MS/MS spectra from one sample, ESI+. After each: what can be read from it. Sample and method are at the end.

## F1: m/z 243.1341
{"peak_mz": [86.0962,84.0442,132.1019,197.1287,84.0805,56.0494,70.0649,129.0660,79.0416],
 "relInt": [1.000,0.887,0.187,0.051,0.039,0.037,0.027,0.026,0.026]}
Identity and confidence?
Ion formula C11H19N2O4+; adduct and structure open. Elutes at 215 s.
Fragment ions: 84.0442: C4H6NO+ loss of C7H13NO3; 86.0962: C5H12N+ loss of C6H7NO4; 132.1019: C6H14NO2+ loss of C5H5NO2; 197.1287: C10H17N2O2+ loss of CH2O2

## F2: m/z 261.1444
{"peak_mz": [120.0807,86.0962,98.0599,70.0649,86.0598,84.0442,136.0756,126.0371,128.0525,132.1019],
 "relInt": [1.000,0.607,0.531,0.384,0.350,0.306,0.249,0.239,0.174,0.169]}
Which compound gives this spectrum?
Likely formula C11H20N2O5 ([M+H]+, ion C11H21N2O5+). Likely class: Carboxylic acids and derivatives. Elutes at 212 s.
Ranked candidates for C11H20N2O5 [M+H]+: 0.28 Glu-Leu, CC(C)CC(NC(=O)C(N)CCC(=O)O)C(=O)O; 0.06 glutamylisoleucine, CCC(C)C(NC(=O)C(N)CCC(=O)O)C(=O)O; 0.66 none of these
Fragment ions: 70.0649: C4H8N+ loss of C7H13NO5; 84.0442: C4H6NO+ loss of C7H15NO4; 86.0598: C4H8NO+ loss of C7H13NO4; 86.0962: C5H12N+ loss of C6H9NO5; 98.0599: C5H8NO+ loss of C6H13NO4; 120.0807: C8H10N+ loss of C3H11NO5; 132.1019: C6H14NO2+ loss of C5H7NO3; 136.0756: C8H10NO+ loss of C3H11NO4

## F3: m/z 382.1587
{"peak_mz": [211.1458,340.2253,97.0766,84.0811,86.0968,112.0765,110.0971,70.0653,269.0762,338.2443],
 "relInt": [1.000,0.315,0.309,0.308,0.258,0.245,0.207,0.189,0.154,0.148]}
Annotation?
Likely formula C15H25N3O7 ([M+Na]+, ion C15H25N3NaO7+). Likely class: Carboxylic acids and derivatives. This ion alone may not settle the call. Elutes at 212 s.
Fragment ions: 70.0653: C4H8N+; 84.0811: C5H10N+; 86.0968: C5H12N+; 97.0766: C5H9N2+; 110.0971: C7H12N+; 112.0765: C6H10NO+; 269.0762: C11H13N2O6+ loss of C4H12NNaO

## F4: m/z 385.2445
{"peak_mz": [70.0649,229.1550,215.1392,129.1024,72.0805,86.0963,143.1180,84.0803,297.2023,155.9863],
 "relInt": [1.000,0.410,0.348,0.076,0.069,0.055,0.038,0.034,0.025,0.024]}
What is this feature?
Likely formula C18H32N4O5 ([M+H]+, ion C18H33N4O5+). Likely class: Polypeptides. Elutes at 217 s.
Ranked candidates for C18H32N4O5 [M+H]+: 0.04 CC(C)CC(NC(=O)C1CCCN1C(=O)CNC(=O)C(N)C(C)C)C(=O)O (in silico); 0.04 CCC(C)C(NC(=O)C1CCCN1C(=O)CNC(=O)C(N)C(C)C)C(=O)O (in silico); 0.03 CCC(C)C(NC(=O)C1CCCN1C(=O)C(NC(=O)CN)C(C)C)C(=O)O (in silico); 0.89 none of these
Fragment ions: 70.0649: C4H8N+; 72.0805: C4H10N+; 86.0963: C5H12N+; 129.1024: C6H13N2O+; 215.1392: C10H19N2O3+ loss of C8H14N2O2; 229.1550: C11H21N2O3+ loss of C7H12N2O2

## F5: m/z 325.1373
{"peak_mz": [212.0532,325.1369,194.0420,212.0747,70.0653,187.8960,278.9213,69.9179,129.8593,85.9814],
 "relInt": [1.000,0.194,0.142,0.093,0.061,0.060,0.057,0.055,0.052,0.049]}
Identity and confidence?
Likely formula C13H22N2O6 ([M+Na]+, ion C13H22N2NaO6+). Likely class: Carboxylic acids and derivatives. This ion alone may not settle the call. Elutes at 211 s.
Fragment ions: 70.0653: C4H8N+; 194.0420: C7H9NNaO4+ loss of C6H13NO2; 212.0532: C7H11NNaO5+ loss of C6H11NO; 325.1369: precursor

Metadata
Sample origin: Amycolatopsis japonicum
Instrument: Orbitrap ID-X
Study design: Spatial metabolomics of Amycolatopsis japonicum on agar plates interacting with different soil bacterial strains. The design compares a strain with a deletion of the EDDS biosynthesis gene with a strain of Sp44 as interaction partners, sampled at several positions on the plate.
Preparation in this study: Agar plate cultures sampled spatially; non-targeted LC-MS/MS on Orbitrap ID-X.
Setting: agar plate
Genotype: EDDS gene deletion mutant
Project: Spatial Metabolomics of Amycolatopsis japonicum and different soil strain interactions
